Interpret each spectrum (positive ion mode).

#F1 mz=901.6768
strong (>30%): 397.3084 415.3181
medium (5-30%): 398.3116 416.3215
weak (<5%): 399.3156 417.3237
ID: The ion is C54H93O10+. Likely class: Steroids and steroid derivatives. (p = 0.98). RT = 346 s.
Structure candidates for C27H46O5 [2M+H]+, most likely first: trihydroxycholestanoic acid, CC(CCCC(C)C1CCC2C3C(O)CC4CC(O)CCC4(C)C3CC(O)C12C)C(=O)O, p=30% | CCC1C(O)C2C(CC(O)C3(C)C(C(C)CC(C)C(=O)O)CCC23)C2(C)CCC(O)CC12, p=6% | CC(CCCC(C)C1CC(O)C2C3C(O)CC4CC(O)CCC4(C)C3CCC12C)C(=O)O, p=4% | not listed, p=60%
Assigned peaks: 415.3181 C27H43O3+ | 397.3084 C27H41O2+

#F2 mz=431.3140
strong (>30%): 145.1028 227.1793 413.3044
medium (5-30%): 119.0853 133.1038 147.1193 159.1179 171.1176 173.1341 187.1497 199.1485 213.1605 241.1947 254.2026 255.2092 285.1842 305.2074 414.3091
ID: C27H46O6, [M+H-2H2O]+, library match (level 2). SMILES CC(CCCC(CO)C(=O)O)C1CCC2C3C(O)CC4CC(O)CCC4(C)C3CC(O)C12C. RT = 301 s.
Assigned peaks: 413.3044 C27H41O3+ (H2O lost) | 285.1842 C19H25O2+ (C8H18O2 lost) | 255.2092 C19H27+ (C8H16O4 lost) | 254.2026 C19H26+• | 241.1947 C18H25+ (C9H18O4 lost) | 227.1793 C17H23+ | 199.1485 C15H19+ | 119.0853 C9H11+

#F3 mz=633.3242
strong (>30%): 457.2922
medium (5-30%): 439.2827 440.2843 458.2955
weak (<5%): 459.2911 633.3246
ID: C32H50NaO11+; most likely C32H50O11 as [M+Na]+. No structure assigned. Likely class: Steroids and steroid derivatives. (p = 0.95). RT = 294 s.
Assigned peaks: 633.3246 precursor | 457.2922 C26H42NaO5+ (C6H8O6 lost)

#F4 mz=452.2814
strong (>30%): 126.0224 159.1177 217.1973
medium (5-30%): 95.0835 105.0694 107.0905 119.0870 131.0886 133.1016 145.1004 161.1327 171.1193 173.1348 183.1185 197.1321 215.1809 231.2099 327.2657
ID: The ion is C25H42NO4S+. (p = 0.95). RT = 411 s.
Assigned peaks: 231.2099 C17H27+ | 217.1973 C13H29S+ | 197.1321 C15H17+ | 173.1348 C10H21S+ | 171.1193 C10H19S+ | 161.1327 C12H17+ | 145.1004 C11H13+ | 133.1016 C10H13+ | 131.0886 C7H15S+ | 126.0224 C2H8NO3S+ | 105.0694 C8H9+

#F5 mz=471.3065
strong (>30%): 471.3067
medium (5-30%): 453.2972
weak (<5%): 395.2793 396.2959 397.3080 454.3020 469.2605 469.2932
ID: C27H44NaO5+; most likely C27H44O5 as [M+Na]+. No structure assigned. (p = 0.93). RT = 338 s.
Assigned peaks: 471.3067 precursor | 453.2972 C27H42NaO4+ (H2O lost) | 397.3080 C25H42NaO2+ (C2H2O3 lost) | 395.2793 C23H39O5+ (C4H5Na lost)

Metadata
Source given for the study: animalia
Instrument: maXis
Preparation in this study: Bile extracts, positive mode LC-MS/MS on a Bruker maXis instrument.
Material: bile
Method: positive mode LC-MS/MS, maXis
Data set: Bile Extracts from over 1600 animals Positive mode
Tags: Bile Acids, Animals, Bile Salts
MassIVE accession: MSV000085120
